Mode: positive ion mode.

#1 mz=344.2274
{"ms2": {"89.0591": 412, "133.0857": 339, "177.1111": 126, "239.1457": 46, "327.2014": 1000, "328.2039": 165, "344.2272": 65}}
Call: [M+NH4]+ of C14H30O8: heptaethylene glycol, OCCOCCOCCOCCOCCOCCOCCO. Likely class: Organooxygen compounds. Estimated probability 0.97. RT 2.3 min.
Peak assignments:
  344.2272 = C14H34NO8+ precursor
  327.2014 = C14H31O8+ (loss of NH3)
  177.1111 = C8H17O4+ from *CCOCCOCCOCCO
  133.0857 = C6H13O3+ from *CCOCCOCCO
  89.0591 = C4H9O2+ from *CCOCCO
Possible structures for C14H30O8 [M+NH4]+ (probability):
  97% heptaethylene glycol, OCCOCCOCCOCCOCCOCCOCCO
  3% none of these

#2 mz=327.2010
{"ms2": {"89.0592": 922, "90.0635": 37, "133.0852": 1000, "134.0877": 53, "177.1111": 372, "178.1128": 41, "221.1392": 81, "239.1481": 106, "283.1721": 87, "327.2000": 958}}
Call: The ion is C14H31O8+. Likely class: Organooxygen compounds. Estimated probability 1.00. RT 2.3 min.
Peak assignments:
  327.2000 = C14H31O8+ precursor
  283.1721 = C12H27O7+ (loss of C2H4O)
  239.1481 = C10H23O6+ (loss of C4H8O2)
  177.1111 = C8H17O4+ (loss of C6H14O4)
  133.0852 = C6H13O3+ (loss of C8H18O5)
  89.0592 = C4H9O2+

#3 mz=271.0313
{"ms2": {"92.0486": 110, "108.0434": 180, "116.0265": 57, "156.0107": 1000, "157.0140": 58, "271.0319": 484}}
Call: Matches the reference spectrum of sulfamethizole. Formula C9H10N4O2S2, ion [M+H]+, structure Cc1nnc(NS(=O)(=O)c2ccc(N)cc2)s1. Compound class: Benzene and substituted derivatives. RT 2.4 min.
Peak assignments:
  271.0319 = C9H11N4O2S2+ precursor
  156.0107 = C6H6NO2S+ from *S(=O)(=O)c1ccc(N)cc1
  116.0265 = C3H6N3S+ (loss of C6H5NO2S)
  108.0434 = C6H6NO+ (loss of C3H5N3OS2)
  92.0486 = C6H6N+ from *c1ccc(N)cc1

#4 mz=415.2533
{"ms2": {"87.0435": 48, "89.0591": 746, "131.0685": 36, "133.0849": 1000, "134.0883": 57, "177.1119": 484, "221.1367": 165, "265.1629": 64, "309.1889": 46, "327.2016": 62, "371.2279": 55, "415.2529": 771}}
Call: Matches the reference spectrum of Nonaethylene glycol. Formula C18H38O10, ion [M+H]+, structure OCCOCCOCCOCCOCCOCCOCCOCCOCCO. A positional isomer or stereoisomer could give the same spectrum. Class: Organooxygen compounds. RT 2.6 min.
Peak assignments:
  415.2529 = C18H39O10+ precursor
  371.2279 = C16H35O9+ (loss of C2H4O)
  327.2016 = C14H31O8+ from *OCCOCCOCCOCCOCCOCCOCCO
  309.1889 = C14H29O7+ from *CCOCCOCCOCCOCCOCCOCCO
  265.1629 = C12H25O6+ from *CCOCCOCCOCCOCCOCCO
  221.1367 = C10H21O5+ from *CCOCCOCCOCCOCCO
  177.1119 = C8H17O4+ from *CCOCCOCCOCCO
  133.0849 = C6H13O3+ from *CCOCCOCCO
  89.0591 = C4H9O2+ from *CCOCCO
  87.0435 = C4H7O2+

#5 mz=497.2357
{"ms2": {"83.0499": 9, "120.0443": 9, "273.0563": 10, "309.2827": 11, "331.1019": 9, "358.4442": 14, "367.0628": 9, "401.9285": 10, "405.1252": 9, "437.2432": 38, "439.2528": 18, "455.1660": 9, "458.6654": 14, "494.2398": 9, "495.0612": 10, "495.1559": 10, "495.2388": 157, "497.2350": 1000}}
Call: Unassigned. RT 2.7 min.

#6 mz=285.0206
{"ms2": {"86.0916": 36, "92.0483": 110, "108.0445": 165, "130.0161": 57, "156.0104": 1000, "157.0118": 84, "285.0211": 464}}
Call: Formula C10H9ClN4O2S, ion [M+H]+. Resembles Sulfachloropyridazine (Nc1ccc(S(=O)(=O)Nc2ccc(Cl)nn2)cc1) but not peak for peak; possibly an isomer. The isomer Sulfaclozine (Nc1ccc(S(=O)(=O)Nc2cncc(Cl)n2)cc1) fits about as well. Belongs to Benzenoids > Benzene and substituted derivatives. RT 2.7 min.
Peak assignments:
  285.0211 = C10H10ClN4O2S+ precursor
  156.0104 = C6H6NO2S+ (loss of C4H4ClN3)
  130.0161 = C4H5ClN3+ (loss of C6H5NO2S)
  108.0445 = C6H6NO+ (loss of C4H4ClN3OS)
  92.0483 = C6H6N+ (loss of C4H4ClN3O2S)

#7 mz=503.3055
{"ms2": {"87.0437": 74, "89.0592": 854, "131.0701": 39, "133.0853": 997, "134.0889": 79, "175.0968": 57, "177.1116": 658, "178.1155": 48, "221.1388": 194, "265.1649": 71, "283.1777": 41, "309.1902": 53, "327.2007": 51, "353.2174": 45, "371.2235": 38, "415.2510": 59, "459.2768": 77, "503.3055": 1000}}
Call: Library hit: undecaethylene glycol; C22H46O12; [M+H]+; OCCOCCOCCOCCOCCOCCOCCOCCOCCOCCOCCO. Belongs to Organooxygen compounds. RT 2.8 min.
Peak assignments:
  503.3055 = C22H47O12+ precursor
  327.2007 = C14H31O8+ from *OCCOCCOCCOCCOCCOCCOCCO
  265.1649 = C12H25O6+ from *CCOCCOCCOCCOCCOCCO
  177.1116 = C8H17O4+ from *CCOCCOCCOCCO
  133.0853 = C6H13O3+ from *CCOCCOCCO
  131.0701 = C6H11O3+
  89.0592 = C4H9O2+ from *CCOCCO
  87.0437 = C4H7O2+

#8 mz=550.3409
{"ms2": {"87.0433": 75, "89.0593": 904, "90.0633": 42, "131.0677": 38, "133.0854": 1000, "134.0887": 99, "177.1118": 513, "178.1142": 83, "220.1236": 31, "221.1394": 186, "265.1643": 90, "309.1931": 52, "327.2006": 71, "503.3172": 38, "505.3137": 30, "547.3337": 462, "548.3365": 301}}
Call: Ion C23H52NO13+, likely [M+NH4]+ of C23H48O13; structure open. Likely class: Organooxygen compounds. Estimated probability 0.99. RT 2.9 min.
Peak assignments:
  327.2006 = C14H31O8+
  265.1643 = C12H25O6+
  221.1394 = C13H19NO2+•
  177.1118 = C8H17O4+
  133.0854 = C6H13O3+
  89.0593 = C4H9O2+
  87.0433 = C4H7O2+
Possible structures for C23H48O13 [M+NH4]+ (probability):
  6% OCCOCCOCCOCCOCCOCCOCCOCCOCCOCCOCCOCO (in silico)
  5% OCCOCCOCCOCCOCCOCCOCCOCCOCCOCCOCC(O)CO (in silico)
  89% none of these

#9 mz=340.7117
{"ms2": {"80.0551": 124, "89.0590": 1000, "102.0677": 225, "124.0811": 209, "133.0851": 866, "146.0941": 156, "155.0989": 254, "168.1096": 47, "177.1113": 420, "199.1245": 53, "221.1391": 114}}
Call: Unassigned. RT 3.1 min.

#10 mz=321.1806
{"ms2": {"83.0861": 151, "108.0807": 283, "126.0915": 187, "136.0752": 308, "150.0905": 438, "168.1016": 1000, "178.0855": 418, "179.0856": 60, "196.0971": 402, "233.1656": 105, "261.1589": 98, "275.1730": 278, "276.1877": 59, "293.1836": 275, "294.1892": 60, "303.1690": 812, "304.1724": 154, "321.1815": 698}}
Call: Ion C17H25N2O4+, likely [M+H]+ of C17H24N2O4; structure open. Estimated probability 0.90. RT 3.5 min.
Peak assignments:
  321.1815 = C17H25N2O4+ precursor
  303.1690 = C17H23N2O3+ (loss of H2O)
  293.1836 = C16H25N2O3+ (loss of CO)
  275.1730 = C16H23N2O2+ (loss of CH2O2)
  261.1589 = C15H21N2O2+ (loss of C2H4O2)
  196.0971 = C10H14NO3+ (loss of C7H11NO)
  179.0856 = C14H11+ (loss of C3H14N2O4)
  178.0855 = C10H12NO2+ (loss of C7H13NO2)
  168.1016 = C9H14NO2+ (loss of C8H11NO2)
  150.0905 = C9H12NO+ (loss of C8H13NO3)
  136.0752 = C8H10NO+ (loss of C9H15NO3)
  126.0915 = C7H12NO+ (loss of C10H13NO3)
  108.0807 = C7H10N+
  83.0861 = C6H11+

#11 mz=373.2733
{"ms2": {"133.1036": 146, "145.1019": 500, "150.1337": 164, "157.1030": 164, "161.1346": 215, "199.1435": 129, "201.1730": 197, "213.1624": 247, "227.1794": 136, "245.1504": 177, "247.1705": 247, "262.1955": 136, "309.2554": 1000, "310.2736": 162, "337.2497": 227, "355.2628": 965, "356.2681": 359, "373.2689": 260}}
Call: The ion is C24H37O3+. Likely class: Steroids and steroid derivatives. Estimated probability 1.00. RT 5.0 min.
Peak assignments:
  373.2689 = C24H37O3+ precursor
  355.2628 = C24H35O2+ (loss of H2O)
  337.2497 = C24H33O+ (loss of 2 H2O)
  309.2554 = C23H33+ (loss of CH2O2 + H2O)
  227.1794 = C17H23+ (loss of C7H14O3)
  213.1624 = C16H21+ (loss of C8H16O3)

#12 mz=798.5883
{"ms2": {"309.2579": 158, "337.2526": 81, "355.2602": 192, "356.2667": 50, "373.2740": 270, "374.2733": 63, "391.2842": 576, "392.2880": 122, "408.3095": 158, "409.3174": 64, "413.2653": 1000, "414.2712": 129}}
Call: The ion is C48H80NO8+. This ion alone may not settle the call. Estimated probability 0.92. RT 5.1 min.
Peak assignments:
  413.2653 = C26H37O4+
  408.3095 = C24H42NO4+
  391.2842 = C24H39O4+
  355.2602 = C24H35O2+
  337.2526 = C24H33O+
  309.2579 = C23H33+

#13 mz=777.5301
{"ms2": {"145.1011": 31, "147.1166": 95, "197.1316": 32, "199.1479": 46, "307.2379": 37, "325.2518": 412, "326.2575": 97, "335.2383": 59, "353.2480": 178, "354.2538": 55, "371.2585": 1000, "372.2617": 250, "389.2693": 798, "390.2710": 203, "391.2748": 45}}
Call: The ion is C48H73O8+. Likely class: Steroids and steroid derivatives. Estimated probability 1.00. RT 5.1 min.
Peak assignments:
  371.2585 = C24H35O3+
  353.2480 = C24H33O2+
  325.2518 = C23H33O+
  199.1479 = C15H19+
  147.1166 = C11H15+

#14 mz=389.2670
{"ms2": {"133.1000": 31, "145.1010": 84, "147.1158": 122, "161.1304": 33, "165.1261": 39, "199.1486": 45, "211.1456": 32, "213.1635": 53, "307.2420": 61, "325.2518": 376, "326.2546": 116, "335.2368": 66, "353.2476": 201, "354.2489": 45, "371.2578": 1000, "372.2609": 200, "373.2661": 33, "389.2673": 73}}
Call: The ion is C24H37O4+. Likely class: Steroids and steroid derivatives. Estimated probability 1.00. RT 5.1 min.
Peak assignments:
  389.2673 = C24H37O4+ precursor
  371.2578 = C24H35O3+ (loss of H2O)
  353.2476 = C24H33O2+ (loss of 2 H2O)
  335.2368 = C24H31O+ (loss of 3 H2O)
  325.2518 = C23H33O+ (loss of CH2O2 + H2O)
  307.2420 = C23H31+ (loss of CH6O4)
  213.1635 = C16H21+ (loss of C8H16O4)
  147.1158 = C11H15+
  145.1010 = C11H13+

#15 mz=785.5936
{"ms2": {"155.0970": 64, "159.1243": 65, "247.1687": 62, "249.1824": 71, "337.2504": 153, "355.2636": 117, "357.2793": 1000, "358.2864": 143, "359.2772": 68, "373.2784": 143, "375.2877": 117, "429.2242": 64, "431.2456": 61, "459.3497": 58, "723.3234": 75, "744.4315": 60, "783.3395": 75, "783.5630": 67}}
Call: The ion is C48H81O8+. Estimated probability 0.97. RT 5.4 min.
Peak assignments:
  429.2242 = C25H33O6+
  375.2877 = C24H39O3+
  359.2772 = C20H39O5+
  358.2864 = C24H38O2+•
  357.2793 = C24H37O2+
  355.2636 = C24H35O2+
  337.2504 = C24H33O+
  249.1824 = C16H25O2+
  247.1687 = C16H23O2+

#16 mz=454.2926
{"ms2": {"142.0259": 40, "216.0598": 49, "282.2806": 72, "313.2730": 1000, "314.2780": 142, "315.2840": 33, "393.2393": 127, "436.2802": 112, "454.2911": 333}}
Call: Level 3: LPE 16:0 | C21H44NO7P | [M+H]+. The spectrum gives chain length, not branching or attachment site. RT 5.8 min.
Peak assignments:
  454.2911 = C21H45NO7P+ precursor
  436.2802 = C21H43NO6P+ (loss of H2O)
  393.2393 = C19H38O6P+ (loss of C2H7NO)
  313.2730 = C19H37O3+ (loss of C2H8NO4P)
  142.0259 = C2H9NO4P+

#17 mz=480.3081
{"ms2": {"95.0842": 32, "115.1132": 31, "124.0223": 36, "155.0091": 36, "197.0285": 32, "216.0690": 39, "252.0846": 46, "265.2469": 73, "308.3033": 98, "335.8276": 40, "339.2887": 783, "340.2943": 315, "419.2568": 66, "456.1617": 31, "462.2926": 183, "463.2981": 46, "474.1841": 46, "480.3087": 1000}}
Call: [M+H]+ of LPE 18:1, C23H46NO7P (rule-based lipid annotation). The chain is known only by its carbons and double bonds. RT 5.9 min.
Peak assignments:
  480.3087 = C23H47NO7P+ precursor
  339.2887 = C21H39O3+ (loss of C2H8NO4P)
  155.0091 = C3H8O5P+
  95.0842 = C7H11+

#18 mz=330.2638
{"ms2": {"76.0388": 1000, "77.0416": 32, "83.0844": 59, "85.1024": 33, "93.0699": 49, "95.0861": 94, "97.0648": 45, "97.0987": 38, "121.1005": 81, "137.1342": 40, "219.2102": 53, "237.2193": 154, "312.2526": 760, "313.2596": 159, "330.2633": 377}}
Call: Neutral formula C18H35NO4 ([M+H]+); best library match 3-hydroxyhexadecanoyl glycine, SMILES CCCCCCCCCCCCCC(O)CC(=O)NCC(=O)O. The spectrum does not place double bonds or branches. Belongs to Organic acids and derivatives / Carboxylic acids and derivatives. RT 6.0 min.
Peak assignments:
  330.2633 = C18H36NO4+ precursor
  312.2526 = C18H34NO3+ (loss of H2O)
  237.2193 = C16H29O+ (loss of C2H7NO3)
  219.2102 = C16H27+ (loss of C2H9NO4)
  121.1005 = C9H13+
  97.0648 = C6H9O+
  93.0699 = C7H9+
  83.0844 = C6H11+
  76.0388 = C2H6NO2+

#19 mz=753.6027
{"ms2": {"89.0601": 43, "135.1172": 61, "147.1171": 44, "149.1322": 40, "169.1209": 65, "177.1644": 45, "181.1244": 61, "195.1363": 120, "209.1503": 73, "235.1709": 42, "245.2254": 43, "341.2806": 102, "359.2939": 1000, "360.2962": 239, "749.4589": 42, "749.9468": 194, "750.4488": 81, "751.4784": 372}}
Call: The ion is C48H81O6+. Likely class: Steroids and steroid derivatives. Estimated probability 0.98. RT 6.2 min.
Peak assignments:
  359.2939 = C24H39O2+
  341.2806 = C24H37O+
  245.2254 = C18H29+
  195.1363 = C12H19O2+
  169.1209 = C10H17O2+
  149.1322 = C11H17+
  147.1171 = C11H15+

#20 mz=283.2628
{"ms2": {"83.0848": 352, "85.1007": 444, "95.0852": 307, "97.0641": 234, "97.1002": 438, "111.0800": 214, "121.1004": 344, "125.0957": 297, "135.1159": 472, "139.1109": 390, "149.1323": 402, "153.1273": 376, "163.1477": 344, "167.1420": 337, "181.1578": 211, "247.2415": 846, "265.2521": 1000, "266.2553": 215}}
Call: The ion is C18H35O2+. Estimated probability 1.00. RT 6.4 min.
Peak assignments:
  265.2521 = C18H33O+ (loss of H2O)
  247.2415 = C18H31+ (loss of 2 H2O)
  181.1578 = C12H21O+ (loss of C6H14O)
  167.1420 = C11H19O+ (loss of C7H16O)
  153.1273 = C10H17O+ (loss of C8H18O)
  149.1323 = C11H17+ (loss of C7H18O2)
  139.1109 = C9H15O+ (loss of C9H20O)
  135.1159 = C10H15+ (loss of C8H20O2)
  125.0957 = C8H13O+ (loss of C10H22O)
  121.1004 = C9H13+ (loss of C9H22O2)
  111.0800 = C7H11O+ (loss of C11H24O)
  97.1002 = C7H13+ (loss of C11H22O2)
  97.0641 = C6H9O+ (loss of C12H26O)
  95.0852 = C7H11+ (loss of C11H24O2)
  85.1007 = C6H13+ (loss of C12H22O2)
  83.0848 = C6H11+

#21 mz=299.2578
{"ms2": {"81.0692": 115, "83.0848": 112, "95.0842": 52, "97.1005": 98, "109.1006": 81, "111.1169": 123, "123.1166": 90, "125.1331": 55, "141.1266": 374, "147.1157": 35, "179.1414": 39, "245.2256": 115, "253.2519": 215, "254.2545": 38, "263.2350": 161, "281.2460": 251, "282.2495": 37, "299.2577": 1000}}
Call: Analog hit: FA 18:2 | [M+H]+ | delta +18.0106 | +H2O. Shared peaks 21, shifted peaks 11. Ion formula C18H35O3+. The formula is firmer than the structure. RT 6.6 min.
Peak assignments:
  299.2577 = C18H35O3+ precursor
  281.2460 = C18H33O2+ (loss of H2O)
  263.2350 = C18H31O+ (loss of 2 H2O)
  245.2256 = C18H29+ (loss of 3 H2O)
  147.1157 = C11H15+ (loss of C7H20O3)
  141.1266 = C9H17O+ (loss of C9H18O2)
  123.1166 = C9H15+ (loss of C9H20O3)
  111.1169 = C8H15+ (loss of C10H20O3)
  109.1006 = C8H13+ (loss of C10H22O3)
  97.1005 = C7H13+
  95.0842 = C7H11+
  83.0848 = C6H11+
  81.0692 = C6H9+

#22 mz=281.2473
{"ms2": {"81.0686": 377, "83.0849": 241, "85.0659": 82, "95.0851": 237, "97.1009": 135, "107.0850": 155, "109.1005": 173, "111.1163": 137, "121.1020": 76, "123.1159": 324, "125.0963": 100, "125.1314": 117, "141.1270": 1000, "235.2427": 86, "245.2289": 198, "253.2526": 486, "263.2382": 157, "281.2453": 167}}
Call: The ion is C18H33O2+. Estimated probability 1.00. RT 6.6 min.
Peak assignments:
  281.2453 = C18H33O2+ precursor
  253.2526 = C17H33O+ (loss of CO)
  141.1270 = C9H17O+ (loss of C9H16O)
  125.1314 = C9H17+ (loss of C9H16O2)
  125.0963 = C8H13O+ (loss of C10H20O)
  123.1159 = C9H15+ (loss of C9H18O2)
  111.1163 = C8H15+ (loss of C10H18O2)
  109.1005 = C8H13+ (loss of C10H20O2)
  107.0850 = C8H11+ (loss of C10H22O2)
  97.1009 = C7H13+ (loss of C11H20O2)
  95.0851 = C7H11+ (loss of C11H22O2)
  83.0849 = C6H11+ (loss of C12H22O2)
  81.0686 = C6H9+

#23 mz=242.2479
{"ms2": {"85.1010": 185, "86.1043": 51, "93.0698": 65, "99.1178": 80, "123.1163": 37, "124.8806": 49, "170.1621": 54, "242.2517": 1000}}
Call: The ion is C15H32NO+. Estimated probability 0.95. RT 6.9 min.
Peak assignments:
  123.1163 = C9H15+ (loss of C6H17NO)
  93.0698 = C7H9+ (loss of C8H23NO)
  85.1010 = C6H13+ (loss of C9H19NO)

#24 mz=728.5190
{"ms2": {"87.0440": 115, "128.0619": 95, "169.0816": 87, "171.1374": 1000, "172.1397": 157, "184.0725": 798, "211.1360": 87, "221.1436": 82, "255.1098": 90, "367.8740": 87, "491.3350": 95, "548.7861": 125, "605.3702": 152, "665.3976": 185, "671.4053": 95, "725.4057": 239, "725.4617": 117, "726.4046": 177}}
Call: phosphatidylcholine; PC 32:3; C40H74NO8P; [M+H]+. Sum composition; the individual chains are not resolved. RT 7.0 min.
Peak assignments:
  184.0725 = C5H15NO4P+
  171.1374 = C10H19O2+
  87.0440 = C4H7O2+

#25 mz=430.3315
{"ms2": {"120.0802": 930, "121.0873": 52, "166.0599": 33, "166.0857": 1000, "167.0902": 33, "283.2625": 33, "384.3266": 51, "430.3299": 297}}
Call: Level 3: related to FA 18:2 amide of phenylalanine, with +H2 (+2.0157 Da). (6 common, 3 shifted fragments) So [M+H]+ of C27H43NO3. Most simply two more hydrogens (a reduced form), position undetermined. Treat the relationship as a lead only. RT 7.6 min.
Peak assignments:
  430.3299 = C27H44NO3+ precursor
  166.0857 = C9H12NO2+
  120.0802 = C8H10N+

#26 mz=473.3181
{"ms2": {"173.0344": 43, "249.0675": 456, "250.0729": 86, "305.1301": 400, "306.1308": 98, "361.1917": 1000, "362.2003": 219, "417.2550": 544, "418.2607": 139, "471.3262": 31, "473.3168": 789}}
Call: Ion C29H46O3P+, likely [M+H]+ of C29H45O3P; structure open. Likely class: Benzene and substituted derivatives. Estimated probability 0.93. RT 8.3 min.
Peak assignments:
  473.3168 = C29H46O3P+ precursor
  417.2550 = C25H38O3P+ (loss of C4H8)
  362.2003 = C21H31O3P+•
  361.1917 = C21H30O3P+ (loss of C8H16)
  305.1301 = C17H22O3P+ (loss of C12H24)
  173.0344 = C7H10O3P+
Possible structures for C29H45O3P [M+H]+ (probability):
  25% CC(C)(C)c1ccc(OP(C)(=O)Oc2ccc(C(C)(C)C)cc2C(C)(C)C)c(C(C)(C)C)c1
  14% bis(2,4-ditert-butylphenyl) methyl phosphite, COP(Oc1ccc(C(C)(C)C)cc1C(C)(C)C)Oc1ccc(C(C)(C)C)cc1C(C)(C)C
  11% Cc1cc(C(C)(C)C)c(OP(O)Oc2ccc(C(C)(C)C)cc2C(C)(C)C)c(C(C)(C)C)c1
  50% none of these

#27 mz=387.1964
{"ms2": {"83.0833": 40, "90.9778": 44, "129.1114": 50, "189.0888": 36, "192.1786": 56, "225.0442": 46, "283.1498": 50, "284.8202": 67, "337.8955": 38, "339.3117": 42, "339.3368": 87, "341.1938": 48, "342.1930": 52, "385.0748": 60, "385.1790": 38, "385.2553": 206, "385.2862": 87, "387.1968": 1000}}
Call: No annotation. RT 9.3 min.

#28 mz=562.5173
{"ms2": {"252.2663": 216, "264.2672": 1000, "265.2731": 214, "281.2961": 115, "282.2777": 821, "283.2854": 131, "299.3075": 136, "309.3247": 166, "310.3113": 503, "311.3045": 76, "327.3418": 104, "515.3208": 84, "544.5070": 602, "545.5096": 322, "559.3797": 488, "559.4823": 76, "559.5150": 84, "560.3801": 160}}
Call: [M+H]+ of Cer 18:1;O2/18:2, C36H67NO3 (rule-based lipid annotation). RT 9.5 min.
Peak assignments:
  544.5070 = C36H66NO2+ (loss of H2O)
  282.2777 = C18H36NO+
  264.2672 = C18H34N+
  252.2663 = C17H34N+

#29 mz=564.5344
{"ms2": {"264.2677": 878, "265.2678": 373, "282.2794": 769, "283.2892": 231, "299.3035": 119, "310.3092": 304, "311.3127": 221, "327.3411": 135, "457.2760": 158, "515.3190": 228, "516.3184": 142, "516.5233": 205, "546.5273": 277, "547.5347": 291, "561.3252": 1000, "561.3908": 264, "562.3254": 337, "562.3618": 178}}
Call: Lipid: Cer 18:1;O2/18:1 (C36H69NO3, [M+H]+). Double-bond positions are not determined. RT 9.9 min.
Peak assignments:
  310.3092 = C20H40NO+
  282.2794 = C18H36NO+
  264.2677 = C18H34N+

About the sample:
Sample origin: Homo sapiens
Acquired on: maXis impact HD
Study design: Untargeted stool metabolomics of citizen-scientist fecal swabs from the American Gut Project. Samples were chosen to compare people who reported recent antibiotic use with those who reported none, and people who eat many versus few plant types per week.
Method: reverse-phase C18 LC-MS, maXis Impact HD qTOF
Material: stool (fecal swab)
Extract: 90% ethanol-water
Title: American Gut Phase 1 - Metabolomics
MassIVE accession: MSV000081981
